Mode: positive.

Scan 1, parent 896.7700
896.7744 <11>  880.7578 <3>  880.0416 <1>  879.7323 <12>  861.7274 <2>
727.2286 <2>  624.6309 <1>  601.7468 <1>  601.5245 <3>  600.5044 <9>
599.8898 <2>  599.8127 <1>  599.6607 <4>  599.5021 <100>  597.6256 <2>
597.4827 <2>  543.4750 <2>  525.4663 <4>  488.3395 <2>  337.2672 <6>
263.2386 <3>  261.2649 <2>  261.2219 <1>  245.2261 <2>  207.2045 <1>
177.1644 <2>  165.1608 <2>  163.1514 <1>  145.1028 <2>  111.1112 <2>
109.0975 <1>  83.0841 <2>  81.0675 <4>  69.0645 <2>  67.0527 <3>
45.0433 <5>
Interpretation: triacylglycerol; TG 54:6; C57H98O6; [M+NH4]+. Eluted at 9.8 min.

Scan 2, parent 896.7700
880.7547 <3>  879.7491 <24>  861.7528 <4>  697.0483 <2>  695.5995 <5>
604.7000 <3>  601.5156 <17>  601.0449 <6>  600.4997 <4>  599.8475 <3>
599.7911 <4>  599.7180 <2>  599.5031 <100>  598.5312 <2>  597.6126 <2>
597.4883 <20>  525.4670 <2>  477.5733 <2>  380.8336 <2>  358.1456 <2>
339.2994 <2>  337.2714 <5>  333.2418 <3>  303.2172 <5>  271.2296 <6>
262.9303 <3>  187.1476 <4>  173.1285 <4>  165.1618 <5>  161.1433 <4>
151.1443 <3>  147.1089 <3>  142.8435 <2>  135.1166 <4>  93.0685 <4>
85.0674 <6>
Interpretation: [M+NH4]+ of TG 54:6, C57H98O6 (rule-based lipid annotation). Eluted at 10.0 min.

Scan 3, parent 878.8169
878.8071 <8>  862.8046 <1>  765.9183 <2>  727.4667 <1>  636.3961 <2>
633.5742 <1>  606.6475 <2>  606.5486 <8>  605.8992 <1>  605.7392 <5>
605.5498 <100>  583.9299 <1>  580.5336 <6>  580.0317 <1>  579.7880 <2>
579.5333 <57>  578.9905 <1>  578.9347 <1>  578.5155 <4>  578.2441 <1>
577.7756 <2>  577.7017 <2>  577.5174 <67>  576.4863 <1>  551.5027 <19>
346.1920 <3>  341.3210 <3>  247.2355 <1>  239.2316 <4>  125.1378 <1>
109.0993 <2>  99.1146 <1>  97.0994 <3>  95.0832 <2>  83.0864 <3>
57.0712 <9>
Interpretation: Level 3: TG 52:1 | C55H104O6 | [M+NH4]+. Eluted at 11.3 min.

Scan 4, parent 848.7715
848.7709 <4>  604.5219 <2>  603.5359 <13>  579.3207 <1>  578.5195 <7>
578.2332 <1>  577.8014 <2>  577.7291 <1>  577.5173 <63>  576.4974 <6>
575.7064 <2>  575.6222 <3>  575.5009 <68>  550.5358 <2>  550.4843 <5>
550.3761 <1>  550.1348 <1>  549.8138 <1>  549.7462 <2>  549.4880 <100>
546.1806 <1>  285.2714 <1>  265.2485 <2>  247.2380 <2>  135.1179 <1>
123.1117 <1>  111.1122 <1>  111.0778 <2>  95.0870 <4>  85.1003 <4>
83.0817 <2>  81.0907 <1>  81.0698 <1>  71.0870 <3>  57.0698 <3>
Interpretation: Level 3: TG 50:2 | C53H98O6 | [M+NH4]+. Sum composition; the individual chains are not resolved. Eluted at 10.5 min.

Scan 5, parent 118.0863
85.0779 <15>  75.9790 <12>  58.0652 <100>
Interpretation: The ion is C5H12NO2+. Eluted at 6.4 min.

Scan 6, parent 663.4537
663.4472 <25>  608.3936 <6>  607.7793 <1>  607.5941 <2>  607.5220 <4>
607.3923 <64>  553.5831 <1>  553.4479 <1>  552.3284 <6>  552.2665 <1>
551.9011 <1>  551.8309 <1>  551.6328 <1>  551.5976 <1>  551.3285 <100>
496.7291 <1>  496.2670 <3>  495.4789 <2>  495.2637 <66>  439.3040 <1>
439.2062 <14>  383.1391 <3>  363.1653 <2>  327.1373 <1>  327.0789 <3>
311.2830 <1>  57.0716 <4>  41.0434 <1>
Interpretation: Neutral formula C42H63O4P ([M+H]+); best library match Tris(2,4-di-tert-butylphenyl)phosphate, SMILES CC(C)(C)c1ccc(OP(=O)(Oc2ccc(C(C)(C)C)cc2C(C)(C)C)Oc2ccc(C(C)(C)C)cc2C(C)(C)C)c(C(C)(C)C)c1. Eluted at 6.0 min.

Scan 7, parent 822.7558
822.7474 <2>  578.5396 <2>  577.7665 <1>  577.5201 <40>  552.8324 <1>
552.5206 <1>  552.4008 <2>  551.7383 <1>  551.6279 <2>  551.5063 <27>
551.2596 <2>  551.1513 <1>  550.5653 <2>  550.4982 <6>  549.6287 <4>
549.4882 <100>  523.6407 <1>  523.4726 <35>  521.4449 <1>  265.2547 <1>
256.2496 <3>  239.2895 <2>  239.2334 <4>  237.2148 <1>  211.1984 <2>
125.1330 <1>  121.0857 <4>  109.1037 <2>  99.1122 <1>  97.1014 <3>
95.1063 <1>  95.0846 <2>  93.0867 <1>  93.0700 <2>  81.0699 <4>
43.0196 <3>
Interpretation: Level 3: TG 48:1 | C51H96O6 | [M+NH4]+. Eluted at 10.5 min.

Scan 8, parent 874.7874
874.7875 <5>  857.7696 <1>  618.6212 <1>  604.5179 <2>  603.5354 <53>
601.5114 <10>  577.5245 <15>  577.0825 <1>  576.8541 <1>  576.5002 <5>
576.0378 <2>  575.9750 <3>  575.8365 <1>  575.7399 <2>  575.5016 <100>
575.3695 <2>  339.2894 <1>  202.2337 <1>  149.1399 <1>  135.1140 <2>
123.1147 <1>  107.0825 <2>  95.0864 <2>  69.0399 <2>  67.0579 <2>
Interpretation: triacylglycerol; TG 52:3; C55H100O6; [M+NH4]+. Eluted at 10.5 min.

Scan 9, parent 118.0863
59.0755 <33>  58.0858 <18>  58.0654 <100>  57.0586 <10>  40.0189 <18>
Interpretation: The ion is C5H12NO2+. Eluted at 12.8 min.

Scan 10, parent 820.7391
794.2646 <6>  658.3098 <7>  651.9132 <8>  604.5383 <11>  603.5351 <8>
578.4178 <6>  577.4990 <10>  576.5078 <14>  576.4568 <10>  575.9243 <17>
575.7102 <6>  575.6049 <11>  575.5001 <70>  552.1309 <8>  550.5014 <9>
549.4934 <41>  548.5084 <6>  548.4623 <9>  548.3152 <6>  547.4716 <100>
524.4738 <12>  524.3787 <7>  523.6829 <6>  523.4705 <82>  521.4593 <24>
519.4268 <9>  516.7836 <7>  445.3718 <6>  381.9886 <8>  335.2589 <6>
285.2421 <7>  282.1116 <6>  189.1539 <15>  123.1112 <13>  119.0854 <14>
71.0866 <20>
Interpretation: triacylglycerol; TG 48:2; C51H94O6; [M+NH4]+. Eluted at 10.2 min.

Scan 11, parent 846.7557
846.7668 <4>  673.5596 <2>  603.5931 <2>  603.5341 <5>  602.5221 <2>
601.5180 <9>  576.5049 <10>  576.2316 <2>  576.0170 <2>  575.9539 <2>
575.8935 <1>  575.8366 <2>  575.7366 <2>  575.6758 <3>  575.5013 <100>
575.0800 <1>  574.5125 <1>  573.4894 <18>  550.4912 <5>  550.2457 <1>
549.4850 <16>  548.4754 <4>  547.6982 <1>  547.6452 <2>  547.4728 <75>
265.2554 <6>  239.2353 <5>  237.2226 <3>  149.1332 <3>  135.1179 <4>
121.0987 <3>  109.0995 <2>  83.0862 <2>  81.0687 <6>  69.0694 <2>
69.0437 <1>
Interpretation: triacylglycerol; TG 50:3; C53H96O6; [M+NH4]+. Eluted at 10.1 min.

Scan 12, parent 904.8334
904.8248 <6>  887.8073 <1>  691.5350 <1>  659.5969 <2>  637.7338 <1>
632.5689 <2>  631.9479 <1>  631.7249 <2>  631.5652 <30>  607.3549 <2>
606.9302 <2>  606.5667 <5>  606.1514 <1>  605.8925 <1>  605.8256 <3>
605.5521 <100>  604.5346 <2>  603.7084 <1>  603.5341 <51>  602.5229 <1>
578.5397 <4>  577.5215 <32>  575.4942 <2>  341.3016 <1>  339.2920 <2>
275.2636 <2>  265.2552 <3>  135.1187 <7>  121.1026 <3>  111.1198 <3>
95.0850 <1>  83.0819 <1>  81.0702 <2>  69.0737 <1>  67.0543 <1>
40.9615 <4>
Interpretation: triacylglycerol; TG 54:2; C57H106O6; [M+NH4]+. Eluted at 11.3 min.

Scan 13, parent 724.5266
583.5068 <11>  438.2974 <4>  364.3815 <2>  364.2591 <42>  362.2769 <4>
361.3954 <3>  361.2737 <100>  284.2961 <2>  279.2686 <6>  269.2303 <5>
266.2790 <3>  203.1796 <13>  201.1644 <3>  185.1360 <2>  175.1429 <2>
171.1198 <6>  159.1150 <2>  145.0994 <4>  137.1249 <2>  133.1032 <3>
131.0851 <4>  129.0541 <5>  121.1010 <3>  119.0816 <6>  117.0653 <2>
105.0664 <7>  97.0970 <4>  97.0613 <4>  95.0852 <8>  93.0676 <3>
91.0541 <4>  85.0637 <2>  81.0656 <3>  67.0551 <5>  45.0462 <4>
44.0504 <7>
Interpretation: The ion is C41H75NO7P+. Likely class: Glycerophospholipids. Eluted at 5.5 min.

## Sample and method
Method: Q-TOF LC-MS/MS positive mode
Run type: pooled QC
Project: Metabolomics Workbench ST000331 - GNPS - Effects of Zinc on GI tract metabolites (Part 2: Prostate)
MassIVE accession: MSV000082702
